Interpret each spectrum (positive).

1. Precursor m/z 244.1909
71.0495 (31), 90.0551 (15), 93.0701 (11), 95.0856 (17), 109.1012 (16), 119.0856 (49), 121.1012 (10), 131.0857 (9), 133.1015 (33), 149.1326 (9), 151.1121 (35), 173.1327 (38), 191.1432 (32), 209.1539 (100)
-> Ion C13H26NO3+, likely [M+NH4]+ of C13H22O3; structure open. Confidence 0.98. It comes off at 193 s.
Assigned peaks: 71.0495 = C4H7O+; 93.0701 = C7H9+; 95.0856 = C7H11+; 109.1012 = C8H13+; 119.0856 = C9H11+; 121.1012 = C9H13+; 131.0857 = C10H11+; 133.1015 = C10H13+; 149.1326 = C11H17+ (loss of C2H9NO3); 151.1121 = C10H15O+ (loss of C3H11NO2); 173.1327 = C13H17+ (loss of H9NO3); 191.1432 = C13H19O+ (loss of 2 H2O + NH3); 209.1539 = C13H21O2+ (loss of H2O + NH3)

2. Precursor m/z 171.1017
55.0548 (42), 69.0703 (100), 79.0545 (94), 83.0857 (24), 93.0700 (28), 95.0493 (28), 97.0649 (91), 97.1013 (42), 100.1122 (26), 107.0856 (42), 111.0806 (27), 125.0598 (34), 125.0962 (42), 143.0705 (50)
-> Ion formula C9H15O3+; adduct and structure open. Confidence 0.99. It comes off at 194 s.
Assigned peaks: 55.0548 = C4H7+; 69.0703 = C5H9+; 79.0545 = C6H7+ (loss of C3H8O3); 83.0857 = C6H11+ (loss of C3H4O3); 93.0700 = C7H9+ (loss of C2H6O3); 95.0493 = C6H7O+ (loss of C3H8O2); 97.0649 = C6H9O+ (loss of C3H6O2); 97.1013 = C7H13+ (loss of C2H2O3); 107.0856 = C8H11+ (loss of CH2O2 + H2O); 111.0806 = C7H11O+ (loss of C2H4O2); 125.0598 = C7H9O2+ (loss of C2H6O); 125.0962 = C8H13O+ (loss of CH2O2); 143.0705 = C7H11O3+ (loss of C2H4)

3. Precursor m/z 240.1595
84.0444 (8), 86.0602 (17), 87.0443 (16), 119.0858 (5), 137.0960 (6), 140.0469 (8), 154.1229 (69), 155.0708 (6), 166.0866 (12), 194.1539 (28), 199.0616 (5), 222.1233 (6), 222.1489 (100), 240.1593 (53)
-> Ion formula C13H22NO3+; adduct and structure open. Confidence 1.00. It comes off at 196 s.
Assigned peaks: 84.0444 = C4H6NO+; 86.0602 = C4H8NO+; 87.0443 = C4H7O2+; 119.0858 = C9H11+; 137.0960 = C9H13O+; 154.1229 = C9H16NO+ (loss of C4H6O2); 155.0708 = C8H11O3+ (loss of C5H11N); 166.0866 = C9H12NO2+ (loss of C4H10O); 194.1539 = C12H20NO+ (loss of CH2O2); 222.1489 = C13H20NO2+ (loss of H2O); 240.1593 = precursor

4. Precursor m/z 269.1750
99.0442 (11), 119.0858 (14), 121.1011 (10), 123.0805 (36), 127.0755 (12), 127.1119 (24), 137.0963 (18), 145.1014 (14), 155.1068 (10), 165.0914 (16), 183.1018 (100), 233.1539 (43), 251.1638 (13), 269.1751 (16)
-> Ion formula C15H25O4+; adduct and structure open. Confidence 1.00. It comes off at 197 s.
Assigned peaks: 99.0442 = C5H7O2+; 119.0858 = C9H11+; 121.1011 = C9H13+; 123.0805 = C8H11O+; 127.0755 = C7H11O2+; 127.1119 = C8H15O+; 137.0963 = C9H13O+; 145.1014 = C11H13+; 155.1068 = C9H15O2+; 165.0914 = C10H13O2+; 183.1018 = C10H15O3+ (loss of C5H10O); 233.1539 = C15H21O2+ (loss of 2 H2O); 251.1638 = C15H23O3+ (loss of H2O); 269.1751 = precursor

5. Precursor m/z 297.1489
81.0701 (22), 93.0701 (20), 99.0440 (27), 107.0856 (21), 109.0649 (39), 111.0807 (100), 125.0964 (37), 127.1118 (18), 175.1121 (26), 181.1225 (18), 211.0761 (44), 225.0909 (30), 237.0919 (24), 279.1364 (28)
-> Ion formula C19H21O3+; adduct and structure open. Another ion of the same compound would help confirm this. Confidence 0.97. It comes off at 197 s.
Assigned peaks: 81.0701 = C6H9+; 93.0701 = C7H9+; 99.0440 = C5H7O2+; 107.0856 = C8H11+; 109.0649 = C7H9O+; 111.0807 = C7H11O+; 125.0964 = C8H13O+; 127.1118 = C8H15O+; 175.1121 = C12H15O+; 181.1225 = C11H17O2+; 211.0761 = C14H11O2+ (loss of C5H10O); 225.0909 = C15H13O2+ (loss of C4H8O); 237.0919 = C16H13O2+ (loss of C3H8O)

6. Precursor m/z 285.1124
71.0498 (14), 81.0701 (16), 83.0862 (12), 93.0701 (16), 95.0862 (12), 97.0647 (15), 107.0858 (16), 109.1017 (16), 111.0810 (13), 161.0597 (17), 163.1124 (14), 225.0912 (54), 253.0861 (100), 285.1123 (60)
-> Ion formula C17H17O4+; adduct and structure open. Confidence 1.00. It comes off at 197 s.
Possible structures for C17H18O5 [M+H-H2O]+ (probability): guaiacyl chalcone, COc1cc(C=CC(O)c2ccc(O)c(OC)c2)ccc1O: 0.40; something else: 0.60
Assigned peaks: 71.0498 = C4H7O+; 81.0701 = C6H9+; 83.0862 = C6H11+; 93.0701 = C7H9+; 95.0862 = C7H11+; 97.0647 = C6H9O+; 107.0858 = C8H11+; 111.0810 = C7H11O+; 161.0597 = C10H9O2+; 225.0912 = C15H13O2+ (loss of C2H4O2); 253.0861 = C16H13O3+ (loss of CH4O); 285.1123 = precursor

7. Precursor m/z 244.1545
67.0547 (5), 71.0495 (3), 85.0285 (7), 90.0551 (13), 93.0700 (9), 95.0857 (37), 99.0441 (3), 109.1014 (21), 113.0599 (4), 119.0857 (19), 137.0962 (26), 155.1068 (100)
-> Ion formula C12H22NO4+; adduct and structure open. Confidence 1.00. It comes off at 198 s.
Assigned peaks: 67.0547 = C5H7+; 85.0285 = C4H5O2+; 90.0551 = C3H8NO2+; 93.0700 = C7H9+; 95.0857 = C7H11+; 109.1014 = C8H13+; 113.0599 = C6H9O2+; 119.0857 = C9H11+; 137.0962 = C9H13O+; 155.1068 = C9H15O2+ (loss of C3H7NO2)

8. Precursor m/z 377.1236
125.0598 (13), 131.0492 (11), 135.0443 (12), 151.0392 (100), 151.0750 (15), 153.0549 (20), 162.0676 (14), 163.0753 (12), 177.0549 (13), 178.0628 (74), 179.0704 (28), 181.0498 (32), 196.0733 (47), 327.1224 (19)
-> Ion C19H21O8+, likely [M+H]+ of C19H20O8; structure open. Confidence 0.84. It comes off at 199 s.
Assigned peaks: 125.0598 = C7H9O2+; 131.0492 = C9H7O+; 135.0443 = C8H7O2+; 151.0392 = C8H7O3+; 151.0750 = C9H11O2+; 153.0549 = C8H9O3+; 162.0676 = C10H10O2+•; 163.0753 = C10H11O2+; 177.0549 = C10H9O3+; 178.0628 = C10H10O3+•; 179.0704 = C10H11O3+; 181.0498 = C9H9O4+; 196.0733 = C10H12O4+•

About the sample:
Source: Homo sapiens
Instrument: Q Exactive
Material: skin swab
Title: Pharm vs Control Skin study
